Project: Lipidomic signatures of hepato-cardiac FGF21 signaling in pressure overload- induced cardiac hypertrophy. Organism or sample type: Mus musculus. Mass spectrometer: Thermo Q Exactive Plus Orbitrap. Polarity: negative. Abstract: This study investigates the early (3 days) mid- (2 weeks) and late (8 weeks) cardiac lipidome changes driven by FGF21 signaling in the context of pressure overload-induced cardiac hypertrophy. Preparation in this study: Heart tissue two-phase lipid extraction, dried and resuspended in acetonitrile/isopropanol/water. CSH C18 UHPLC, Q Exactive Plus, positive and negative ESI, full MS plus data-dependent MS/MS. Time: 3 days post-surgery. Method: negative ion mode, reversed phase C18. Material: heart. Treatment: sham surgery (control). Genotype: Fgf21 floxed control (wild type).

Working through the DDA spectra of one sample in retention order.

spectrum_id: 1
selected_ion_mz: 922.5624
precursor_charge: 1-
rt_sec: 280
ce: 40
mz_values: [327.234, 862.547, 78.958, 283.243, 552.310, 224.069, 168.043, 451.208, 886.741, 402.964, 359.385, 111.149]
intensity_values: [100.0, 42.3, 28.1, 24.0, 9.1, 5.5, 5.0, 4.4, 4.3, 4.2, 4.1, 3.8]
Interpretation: Lipid PC 44:12 (C52H80NO8P, [M+HCOO]-); chains and positions are not fixed.
Fragment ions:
  168.043 C4H11NO4P-
  224.069 C7H15NO5P-
  283.243 C21H31-
  327.234 C22H31O2-

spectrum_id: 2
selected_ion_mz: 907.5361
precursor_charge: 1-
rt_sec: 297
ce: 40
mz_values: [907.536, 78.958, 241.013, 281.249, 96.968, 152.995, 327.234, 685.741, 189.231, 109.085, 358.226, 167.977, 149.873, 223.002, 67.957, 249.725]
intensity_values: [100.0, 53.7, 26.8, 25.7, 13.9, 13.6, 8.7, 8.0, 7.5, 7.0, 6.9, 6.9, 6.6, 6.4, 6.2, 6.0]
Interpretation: Level 3: PI 18:1_22:6 | C49H81O13P | [M-H]-.
Fragment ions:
  152.995 C3H6O5P-
  223.002 C6H8O7P-
  281.249 C18H33O2-
  327.234 C22H31O2-
  907.536 C49H80O13P- (precursor)

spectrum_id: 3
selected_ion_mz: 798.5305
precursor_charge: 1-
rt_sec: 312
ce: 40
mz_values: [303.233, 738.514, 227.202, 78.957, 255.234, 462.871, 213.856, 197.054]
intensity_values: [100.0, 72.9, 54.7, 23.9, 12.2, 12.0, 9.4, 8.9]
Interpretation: Likely formula C42H76NO8P ([M+HCOO]-, ion C43H77NO10P-).
Fragment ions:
  227.202 C14H27O2-
  303.233 C20H31O2-

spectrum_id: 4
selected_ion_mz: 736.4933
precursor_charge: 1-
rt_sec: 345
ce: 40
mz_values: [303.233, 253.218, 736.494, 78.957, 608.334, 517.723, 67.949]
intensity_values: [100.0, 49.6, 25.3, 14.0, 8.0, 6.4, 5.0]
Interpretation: Likely formula C41H72NO8P ([M-H]-, ion C41H71NO8P-). Class: Glycerophospholipids.
Fragment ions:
  253.218 C16H29O2-
  303.233 C20H31O2-
  608.334 C32H51NO8P-
  736.494 C41H71NO8P- (precursor)

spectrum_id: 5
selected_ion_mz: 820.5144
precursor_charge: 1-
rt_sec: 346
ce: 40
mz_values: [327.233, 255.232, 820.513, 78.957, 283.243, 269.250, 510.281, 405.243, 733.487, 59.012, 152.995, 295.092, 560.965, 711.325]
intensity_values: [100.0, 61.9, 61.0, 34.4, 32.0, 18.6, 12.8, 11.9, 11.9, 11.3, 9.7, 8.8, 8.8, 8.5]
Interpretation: Lipid PS 39:6 (C45H76NO10P, [M-H]-); chains and positions are not fixed.
Fragment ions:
  152.995 C3H6O5P-
  255.232 C16H31O2-
  283.243 C21H31-
  327.233 C22H31O2-
  405.243 C27H33O3-
  820.513 C45H75NO10P- (precursor)

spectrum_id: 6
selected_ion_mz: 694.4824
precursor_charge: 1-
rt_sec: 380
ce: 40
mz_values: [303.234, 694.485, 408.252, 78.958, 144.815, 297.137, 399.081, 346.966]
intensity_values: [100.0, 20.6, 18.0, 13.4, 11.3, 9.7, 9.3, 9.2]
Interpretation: Likely formula C39H70NO7P ([M-H]-, ion C39H69NO7P-).
Fragment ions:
  408.252 C19H39NO6P-
  694.485 C39H69NO7P- (precursor)

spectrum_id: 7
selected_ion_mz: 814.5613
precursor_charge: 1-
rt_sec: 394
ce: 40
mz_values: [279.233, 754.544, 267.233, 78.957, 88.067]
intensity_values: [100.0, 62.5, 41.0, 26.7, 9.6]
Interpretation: Likely formula C43H80NO8P ([M+HCOO]-, ion C44H81NO10P-).
Fragment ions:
  267.233 C17H31O2-
  279.233 C18H31O2-

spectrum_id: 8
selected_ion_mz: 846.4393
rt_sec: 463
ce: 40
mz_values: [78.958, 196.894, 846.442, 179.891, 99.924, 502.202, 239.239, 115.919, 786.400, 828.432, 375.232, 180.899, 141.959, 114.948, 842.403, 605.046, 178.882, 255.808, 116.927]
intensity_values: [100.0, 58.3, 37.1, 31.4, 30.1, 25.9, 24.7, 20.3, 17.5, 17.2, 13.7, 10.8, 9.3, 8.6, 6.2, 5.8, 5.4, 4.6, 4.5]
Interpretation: Not annotated.

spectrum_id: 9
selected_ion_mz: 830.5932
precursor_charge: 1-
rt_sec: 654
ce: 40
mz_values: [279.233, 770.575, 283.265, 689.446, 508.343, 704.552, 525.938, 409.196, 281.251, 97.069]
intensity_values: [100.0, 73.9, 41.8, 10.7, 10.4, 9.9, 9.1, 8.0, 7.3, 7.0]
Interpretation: Likely formula C44H84NO8P ([M+HCOO]-, ion C45H85NO10P-).
Fragment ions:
  279.233 C18H31O2-
  283.265 C18H35O2-

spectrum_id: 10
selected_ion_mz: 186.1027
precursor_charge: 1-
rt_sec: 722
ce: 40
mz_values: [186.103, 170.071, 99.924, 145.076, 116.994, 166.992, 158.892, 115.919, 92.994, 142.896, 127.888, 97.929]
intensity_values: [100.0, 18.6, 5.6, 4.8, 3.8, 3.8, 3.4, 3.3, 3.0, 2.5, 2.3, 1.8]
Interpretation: Unknown.

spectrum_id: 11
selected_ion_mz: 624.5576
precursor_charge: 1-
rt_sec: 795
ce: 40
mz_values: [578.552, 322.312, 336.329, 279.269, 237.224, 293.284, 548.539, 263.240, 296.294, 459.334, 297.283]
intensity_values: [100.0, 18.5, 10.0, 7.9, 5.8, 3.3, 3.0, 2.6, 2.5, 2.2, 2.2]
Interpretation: The ion is C38H74NO5-.
Fragment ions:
  279.269 C19H35O-
  322.312 C21H40NO-
  578.552 C37H72NO3- (loss of CH2O2)

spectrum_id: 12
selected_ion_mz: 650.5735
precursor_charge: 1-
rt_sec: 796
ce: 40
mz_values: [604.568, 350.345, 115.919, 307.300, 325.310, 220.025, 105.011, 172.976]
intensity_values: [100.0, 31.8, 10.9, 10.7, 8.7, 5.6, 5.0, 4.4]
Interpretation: The ion is C40H76NO5-.
Fragment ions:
  307.300 C21H39O-
  325.310 C21H41O2-
  604.568 C39H74NO3- (loss of CH2O2)

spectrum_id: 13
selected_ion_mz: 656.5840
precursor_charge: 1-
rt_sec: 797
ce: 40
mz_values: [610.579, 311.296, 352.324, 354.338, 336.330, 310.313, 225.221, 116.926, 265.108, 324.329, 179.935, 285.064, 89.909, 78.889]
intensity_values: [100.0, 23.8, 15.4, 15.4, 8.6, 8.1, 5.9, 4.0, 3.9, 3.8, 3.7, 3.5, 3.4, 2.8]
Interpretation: The ion is C39H78NO6-.
Fragment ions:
  311.296 C20H39O2-
  610.579 C38H76NO4- (loss of CH2O2)

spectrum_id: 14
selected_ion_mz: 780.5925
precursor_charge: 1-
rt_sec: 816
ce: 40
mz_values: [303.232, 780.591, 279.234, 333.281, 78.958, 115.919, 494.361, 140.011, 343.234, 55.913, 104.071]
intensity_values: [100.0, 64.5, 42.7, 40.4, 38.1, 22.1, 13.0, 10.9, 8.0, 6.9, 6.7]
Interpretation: Lipid PE O-40:4 (C45H84NO7P, [M-H]-); chains and positions are not fixed.
Fragment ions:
  104.071 C4H10NO2-
  140.011 C2H7NO4P-
  303.232 C20H31O2-
  494.361 C25H53NO6P-
  780.591 C45H83NO7P- (precursor)

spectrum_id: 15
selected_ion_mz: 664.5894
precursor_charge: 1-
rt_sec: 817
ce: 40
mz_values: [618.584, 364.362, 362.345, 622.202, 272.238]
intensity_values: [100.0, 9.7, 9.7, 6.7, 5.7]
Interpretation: The ion is C41H78NO5-.
Fragment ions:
  272.238 C19H30N-
  618.584 C40H76NO3- (loss of CH2O2)

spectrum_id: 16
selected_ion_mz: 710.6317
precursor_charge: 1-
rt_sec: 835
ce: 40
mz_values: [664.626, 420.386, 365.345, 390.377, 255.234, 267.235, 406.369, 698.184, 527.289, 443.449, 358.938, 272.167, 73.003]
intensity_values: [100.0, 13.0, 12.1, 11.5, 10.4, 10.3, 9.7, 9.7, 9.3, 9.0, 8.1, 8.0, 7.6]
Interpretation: The ion is C43H84NO6-.
Fragment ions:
  406.369 C26H48NO2-
  664.626 C42H82NO4- (loss of CH2O2)

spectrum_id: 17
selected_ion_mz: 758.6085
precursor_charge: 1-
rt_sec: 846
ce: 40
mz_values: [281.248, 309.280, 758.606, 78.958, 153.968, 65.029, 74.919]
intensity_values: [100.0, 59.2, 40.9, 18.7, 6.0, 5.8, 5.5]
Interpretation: Likely formula C43H86NO7P ([M-H]-, ion C43H85NO7P-).
Fragment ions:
  281.248 C18H33O2-
  309.280 C20H37O2-
  758.606 C43H85NO7P- (precursor)

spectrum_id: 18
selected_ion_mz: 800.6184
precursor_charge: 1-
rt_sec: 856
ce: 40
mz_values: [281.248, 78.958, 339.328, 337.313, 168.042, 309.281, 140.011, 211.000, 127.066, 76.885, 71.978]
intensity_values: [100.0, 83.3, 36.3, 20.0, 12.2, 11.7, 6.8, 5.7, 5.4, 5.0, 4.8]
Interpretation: Fragments are those of a phosphatidylethanolamine. Mass fits PE 18:1_22:0, C45H88NO8P, as [M-H]-.
Fragment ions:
  140.011 C2H7NO4P-
  168.042 C4H11NO4P-
  281.248 C18H33O2-
  309.281 C20H37O2-
